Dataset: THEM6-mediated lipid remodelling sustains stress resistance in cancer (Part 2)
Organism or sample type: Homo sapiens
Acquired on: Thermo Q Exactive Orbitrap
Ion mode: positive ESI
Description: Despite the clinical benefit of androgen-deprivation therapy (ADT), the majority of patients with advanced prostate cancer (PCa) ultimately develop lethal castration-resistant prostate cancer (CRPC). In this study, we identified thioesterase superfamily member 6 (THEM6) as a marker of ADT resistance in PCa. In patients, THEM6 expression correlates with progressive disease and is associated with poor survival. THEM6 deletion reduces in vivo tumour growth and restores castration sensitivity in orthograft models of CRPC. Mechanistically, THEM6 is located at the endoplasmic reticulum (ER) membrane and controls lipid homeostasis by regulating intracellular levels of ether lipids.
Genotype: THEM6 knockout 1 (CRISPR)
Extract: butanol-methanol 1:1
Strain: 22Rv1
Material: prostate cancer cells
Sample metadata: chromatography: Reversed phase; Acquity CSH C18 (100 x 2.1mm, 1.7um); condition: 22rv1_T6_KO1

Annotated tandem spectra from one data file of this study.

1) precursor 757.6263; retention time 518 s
strong (>30%): 184.074 [C5H15NO4P+]
Interpretation: Likely formula C43H85N2O6P ([M+H]+, ion C43H86N2O6P+). Likely class: Sphingolipids.

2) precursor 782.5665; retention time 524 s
strong (>30%): 146.982 [C2H5NaO4P+] 599.502 723.494 [C39H73NaO8P+ (C3H9N lost)] 782.568 [precursor]
medium (5-30%): 86.097 [C5H12N+] 184.073 577.520
Interpretation: Lipid PC 34:1 (C42H82NO8P, [M+Na]+); chains and positions are not fixed.

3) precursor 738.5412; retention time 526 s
strong (>30%): 361.274 [C23H37O3+] 378.277 [C19H41NO4P+]
medium (5-30%): 81.070 [C6H9+] 107.086 [C8H11+] 119.086 [C9H11+] 121.101 [C9H13+] 203.180 [C15H23+] 269.225 293.285 [C20H37O+] 349.275 [C22H37O3+]
Interpretation: Composition C42H77NO7P+; not identified further. Likely class: Glycerophospholipids.

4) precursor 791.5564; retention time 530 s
strong (>30%): 606.554
medium (5-30%): 184.074 [C9H12O4+•] 186.078 605.554 [C39H73O4+ (C5H8NaO4P lost)]
Interpretation: Composition C44H81NaO8P+; not identified further. This ion alone may not settle the call.

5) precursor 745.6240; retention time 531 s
strong (>30%): 184.074 [C5H15NO4P+]
medium (5-30%): 604.538
Interpretation: [M+H]+ of SM 37:1;O2, C42H85N2O6P (rule-based lipid annotation).
